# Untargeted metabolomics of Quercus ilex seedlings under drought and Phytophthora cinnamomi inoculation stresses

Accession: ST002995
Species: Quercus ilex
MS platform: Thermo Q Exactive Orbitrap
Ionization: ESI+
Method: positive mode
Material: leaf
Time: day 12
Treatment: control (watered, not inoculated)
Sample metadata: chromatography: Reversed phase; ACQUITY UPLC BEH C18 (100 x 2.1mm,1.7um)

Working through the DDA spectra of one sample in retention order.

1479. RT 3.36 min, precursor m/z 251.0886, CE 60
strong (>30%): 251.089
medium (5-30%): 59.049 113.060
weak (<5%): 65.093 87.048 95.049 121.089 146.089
Ion C11H16NaO5+, likely [M+Na]+ of C11H16O5; structure open. Another ion of the same compound would help confirm this. Confidence 0.92.

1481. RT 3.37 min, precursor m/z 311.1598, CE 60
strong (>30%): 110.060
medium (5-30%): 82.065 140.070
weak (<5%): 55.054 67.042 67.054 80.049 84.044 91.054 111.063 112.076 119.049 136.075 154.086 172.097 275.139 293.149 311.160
Fragments: 140.070 C7H10NO2+, 110.060 C6H8NO+, 82.065 C5H8N+. Composition C15H23N2O5+; not identified further. Confidence 0.98.

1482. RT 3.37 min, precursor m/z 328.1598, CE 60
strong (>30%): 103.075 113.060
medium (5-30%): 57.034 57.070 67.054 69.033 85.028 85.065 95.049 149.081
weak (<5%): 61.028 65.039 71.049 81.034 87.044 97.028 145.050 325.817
Peaks explained: 113.060 C6H9O2+, 103.075 C5H11O2+, 85.065 C5H9O+, 85.028 C4H5O2+. Ion C12H26NO9+, likely [M+NH4]+ of C12H22O9; structure open. Confidence 0.95.

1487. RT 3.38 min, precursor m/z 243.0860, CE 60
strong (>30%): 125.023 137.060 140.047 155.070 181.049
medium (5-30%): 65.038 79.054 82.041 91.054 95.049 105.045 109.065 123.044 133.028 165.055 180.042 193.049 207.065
Fragment formulas: 181.049 C9H9O4+, 155.070 C8H11O3+, 137.060 C8H9O2+, 125.023 C6H5O3+. Ion C11H15O6+, likely [M+H]+ of C11H14O6; structure open. Likely class: Organooxygen compounds. Confidence 0.95.
Possible structures for C11H14O6 [M+H]+ (probability): 2,3-dihydroxy-1-(4-hydroxy-3,5-dimethoxyphenyl)propan-1-one, COc1cc(C(=O)C(O)CO)cc(OC)c1O, p=0.48; methyl 2-hydroxy-2-(4-hydroxy-3,5-dimethoxyphenyl)acetate, COC(=O)C(O)c1cc(OC)c(O)c(OC)c1, p=0.04; something else, p=0.48

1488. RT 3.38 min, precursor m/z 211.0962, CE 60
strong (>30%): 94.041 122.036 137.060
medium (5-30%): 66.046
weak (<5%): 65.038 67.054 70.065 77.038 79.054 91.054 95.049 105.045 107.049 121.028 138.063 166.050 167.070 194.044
Ion C11H15O4+, likely [M+H]+ of C11H14O4; structure open. Likely class: Phenols. Confidence 0.94.
Possible structures for C11H14O4 [M+H]+ (probability): ethyl 2-(4-hydroxy-3-methoxyphenyl)acetate, CCOC(=O)Cc1ccc(O)c(OC)c1, p=0.13; something else, p=0.87

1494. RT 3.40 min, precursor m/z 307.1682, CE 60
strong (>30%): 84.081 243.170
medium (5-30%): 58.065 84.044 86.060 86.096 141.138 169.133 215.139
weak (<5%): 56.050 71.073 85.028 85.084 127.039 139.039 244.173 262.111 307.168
Main product ions: 243.170 C12H23N2O3+, 84.081 C5H10N+. Ion C13H27N2O4S+; neutral C13H26N2O4S, RDBE 2; structure open.

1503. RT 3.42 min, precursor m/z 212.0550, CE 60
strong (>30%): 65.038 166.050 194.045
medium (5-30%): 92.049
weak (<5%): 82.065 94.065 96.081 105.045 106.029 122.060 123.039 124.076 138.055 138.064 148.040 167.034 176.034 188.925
Fragments: 194.045 C9H8NO4+, 166.050 C8H8NO3+, 106.029 C6H4NO+, 92.049 C6H6N+, 65.038 C5H5+. Ion C9H10NO5+, likely [M+H]+ of C9H9NO5; structure open. Confidence 0.98.
Possible structures for C9H9NO5 [M+H]+ (probability): DIMBOA, COc1ccc2c(c1)OC(O)C(=O)N2O, p=0.22; Betalamic acid, O=CC=C1C=C(C(=O)O)NC(C(=O)O)C1, p=0.03; something else, p=0.75

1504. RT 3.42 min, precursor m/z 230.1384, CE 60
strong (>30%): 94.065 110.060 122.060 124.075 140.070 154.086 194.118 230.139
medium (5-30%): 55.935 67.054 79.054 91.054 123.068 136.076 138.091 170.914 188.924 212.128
Fragments: 154.086 C8H12NO2+, 140.070 C7H10NO2+. Composition C11H20NO4+; not identified further. Confidence 0.99.
